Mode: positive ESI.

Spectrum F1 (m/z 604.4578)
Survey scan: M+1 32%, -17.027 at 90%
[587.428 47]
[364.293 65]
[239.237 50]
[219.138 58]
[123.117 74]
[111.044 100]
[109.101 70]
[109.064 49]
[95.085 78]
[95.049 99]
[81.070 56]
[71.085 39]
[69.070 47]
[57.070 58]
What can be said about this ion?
C36H62NO6+; most likely C36H58O6 as [M+NH4]+. No structure assigned. Elutes at 462 s. Collision energy 32.
Annotated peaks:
57.070: C4H9+
69.070: C5H9+
71.085: C5H11+
81.070: C6H9+
95.049: C6H7O+
95.085: C7H11+
109.064: C7H9O+
109.101: C8H13+
111.044: C6H7O2+
219.138: C14H19O2+
239.237: C16H31O+
587.428: C36H59O6+ (NH3 lost)

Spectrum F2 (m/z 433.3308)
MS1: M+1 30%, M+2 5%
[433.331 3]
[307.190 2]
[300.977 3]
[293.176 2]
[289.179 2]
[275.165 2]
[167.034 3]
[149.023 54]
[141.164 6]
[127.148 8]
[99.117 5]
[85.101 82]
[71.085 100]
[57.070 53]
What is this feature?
Composition C27H45O4+; not identified further. Likely class: Benzene and substituted derivatives. Elutes at 463 s. Collision energy 32.
Annotated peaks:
57.070: C4H9+
71.085: C5H11+
85.101: C6H13+
99.117: C7H15+
127.148: C9H19+
141.164: C10H21+
149.023: C8H5O3+
433.331: C27H45O4+ (precursor)

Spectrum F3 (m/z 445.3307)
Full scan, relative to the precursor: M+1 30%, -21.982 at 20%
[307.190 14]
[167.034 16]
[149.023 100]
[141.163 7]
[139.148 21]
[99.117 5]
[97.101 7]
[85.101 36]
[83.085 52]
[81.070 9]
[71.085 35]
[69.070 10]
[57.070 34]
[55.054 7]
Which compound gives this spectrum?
Level 3: related to the [M+H]+ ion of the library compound, CC(CC(=O)OCC(C)(C)C)C1CCC2C3C(O)CC4CC(=O)CCC4(C)C3CCC12C, with -H2 (-2.0157 Da). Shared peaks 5, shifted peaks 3. So [M+H]+ of C28H44O4. The link is tentative. Elutes at 463 s. Collision energy 32.
Annotated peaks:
55.054: C4H7+
57.070: C4H9+
69.070: C5H9+
71.085: C5H11+
83.085: C6H11+
85.101: C6H13+
97.101: C7H13+
99.117: C7H15+
139.148: C10H19+
141.163: C10H21+
149.023: C8H5O3+
167.034: C8H7O4+
307.190: C18H27O4+

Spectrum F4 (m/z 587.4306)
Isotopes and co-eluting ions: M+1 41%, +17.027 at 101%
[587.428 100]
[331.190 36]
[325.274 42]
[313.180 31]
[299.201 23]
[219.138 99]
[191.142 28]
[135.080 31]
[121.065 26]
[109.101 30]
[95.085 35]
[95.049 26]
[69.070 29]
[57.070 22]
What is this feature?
Ion formula probably C36H59O6+. Co-elutes with F1, which gives this ion as a fragment: possibly formed in the source. Elutes at 464 s. Collision energy 32.
Annotated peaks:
57.070: C4H9+
69.070: C5H9+
95.049: C6H7O+
95.085: C7H11+
109.101: C8H13+
121.065: C8H9O+
135.080: C9H11O+
191.142: C13H19O+
219.138: C14H19O2+
299.201: C20H27O2+
313.180: C20H25O3+
325.274: C20H37O3+
331.190: C20H27O4+
587.428: C36H59O6+ (precursor)

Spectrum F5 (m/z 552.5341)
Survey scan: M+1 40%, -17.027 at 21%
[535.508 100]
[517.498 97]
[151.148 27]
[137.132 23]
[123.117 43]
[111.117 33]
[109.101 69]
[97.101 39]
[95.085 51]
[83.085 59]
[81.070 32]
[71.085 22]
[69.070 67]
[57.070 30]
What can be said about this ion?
Ion formula probably C35H70NO3+. Elutes at 465 s. Collision energy 32.
Annotated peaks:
57.070: C4H9+
69.070: C5H9+
71.085: C5H11+
81.070: C6H9+
83.085: C6H11+
95.085: C7H11+
97.101: C7H13+
109.101: C8H13+
111.117: C8H15+
137.132: C10H17+
151.148: C11H19+
517.498: C35H65O2+ (H2O + NH3 lost)
535.508: C35H67O3+ (NH3 lost)

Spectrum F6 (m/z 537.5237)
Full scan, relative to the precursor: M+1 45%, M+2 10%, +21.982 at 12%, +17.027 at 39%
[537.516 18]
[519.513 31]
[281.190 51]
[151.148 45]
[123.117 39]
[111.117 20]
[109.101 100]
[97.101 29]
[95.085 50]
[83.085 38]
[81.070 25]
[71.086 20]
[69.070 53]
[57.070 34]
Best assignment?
Formula C35H68O3 ([M+H]+), rings plus double bonds: 2. No structure assigned. Elutes at 465 s. Collision energy 32.
Annotated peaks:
57.070: C4H9+
69.070: C5H9+
71.086: C5H11+
81.070: C6H9+
83.085: C6H11+
95.085: C7H11+
97.101: C7H13+
109.101: C8H13+
111.117: C8H15+
151.148: C11H19+
519.513: C35H67O2+ (H2O lost)

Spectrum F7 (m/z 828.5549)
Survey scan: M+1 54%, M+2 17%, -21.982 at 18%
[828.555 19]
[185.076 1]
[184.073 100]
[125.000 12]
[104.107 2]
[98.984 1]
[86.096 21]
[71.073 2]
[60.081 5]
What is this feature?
Fragments are those of a phosphatidylcholine. Mass fits PC 40:9, C48H78NO8P, as [M+H]+. Elutes at 466 s. Collision energy 32.
Annotated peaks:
60.081: C3H10N+
86.096: C5H12N+
125.000: C2H6O4P+
184.073: C5H15NO4P+
828.555: C48H79NO8P+ (precursor)

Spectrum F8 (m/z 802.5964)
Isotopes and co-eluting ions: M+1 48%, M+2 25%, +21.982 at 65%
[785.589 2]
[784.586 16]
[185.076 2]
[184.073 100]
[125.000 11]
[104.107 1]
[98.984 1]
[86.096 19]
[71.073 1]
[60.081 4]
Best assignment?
[M+H]+ of PC 36:2;O, C44H84NO9P. Elutes at 466 s. Collision energy 32.
Annotated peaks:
60.081: C3H10N+
86.096: C5H12N+
125.000: C2H6O4P+
184.073: C5H15NO4P+
784.586: C44H83NO8P+ (H2O lost)

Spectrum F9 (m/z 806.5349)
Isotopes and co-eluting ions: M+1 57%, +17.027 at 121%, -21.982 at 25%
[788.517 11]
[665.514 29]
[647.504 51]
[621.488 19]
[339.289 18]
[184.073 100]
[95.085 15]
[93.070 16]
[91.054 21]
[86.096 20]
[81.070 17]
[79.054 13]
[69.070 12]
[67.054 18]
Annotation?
Composition C45H77NO9P+; not identified further. Likely class: Glycerophospholipids. Elutes at 466 s. Collision energy 32.
Annotated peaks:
67.054: C5H7+
69.070: C5H9+
79.054: C6H7+
81.070: C6H9+
86.096: C5H12N+
91.054: C7H7+
93.070: C7H9+
95.085: C7H11+
184.073: C5H15NO4P+
339.289: C21H39O3+
665.514: C43H69O5+
788.517: C45H75NO8P+ (H2O lost)

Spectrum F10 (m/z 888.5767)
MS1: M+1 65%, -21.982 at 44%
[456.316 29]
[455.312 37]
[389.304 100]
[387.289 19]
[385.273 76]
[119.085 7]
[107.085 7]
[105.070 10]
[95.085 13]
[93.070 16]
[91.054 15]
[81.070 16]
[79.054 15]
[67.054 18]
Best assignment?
Composition C50H83NO10P+; not identified further. Likely class: Glycerophospholipids. Elutes at 466 s. Collision energy 32.
Annotated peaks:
67.054: C5H7+
79.054: C6H7+
81.070: C6H9+
91.054: C7H7+
93.070: C7H9+
95.085: C7H11+
105.070: C8H9+
107.085: C8H11+
119.085: C9H11+
387.289: C25H39O3+
389.304: C25H41O3+

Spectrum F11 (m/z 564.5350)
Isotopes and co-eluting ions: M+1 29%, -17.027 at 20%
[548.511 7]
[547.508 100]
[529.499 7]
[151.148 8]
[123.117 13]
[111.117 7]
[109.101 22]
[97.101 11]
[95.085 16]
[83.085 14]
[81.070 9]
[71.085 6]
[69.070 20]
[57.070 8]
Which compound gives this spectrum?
Composition C36H70NO3+; not identified further. Elutes at 467 s. Collision energy 32.
Annotated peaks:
57.070: C4H9+
69.070: C5H9+
71.085: C5H11+
81.070: C6H9+
83.085: C6H11+
95.085: C7H11+
97.101: C7H13+
109.101: C8H13+
111.117: C8H15+
151.148: C11H19+
529.499: C36H65O2+ (H2O + NH3 lost)
547.508: C36H67O3+ (NH3 lost)

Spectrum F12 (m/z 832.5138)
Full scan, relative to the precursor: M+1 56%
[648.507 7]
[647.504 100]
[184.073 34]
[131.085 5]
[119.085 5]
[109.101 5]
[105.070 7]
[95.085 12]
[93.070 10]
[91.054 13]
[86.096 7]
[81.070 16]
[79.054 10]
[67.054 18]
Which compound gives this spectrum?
Fragments are those of a phosphatidylserine. Mass fits PS 40:8, C46H74NO10P, as [M+H]+. Elutes at 467 s. Collision energy 32.
Annotated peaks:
67.054: C5H7+
79.054: C6H7+
81.070: C6H9+
91.054: C7H7+
93.070: C7H9+
95.085: C7H11+
105.070: C8H9+
109.101: C8H13+
119.085: C9H11+
131.085: C10H11+

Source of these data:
Sample origin: Mus musculus
Mass spectrometer: Thermo Q Exactive HF hybrid Orbitrap
Medium: standard chow diet
Material: liver
Dataset: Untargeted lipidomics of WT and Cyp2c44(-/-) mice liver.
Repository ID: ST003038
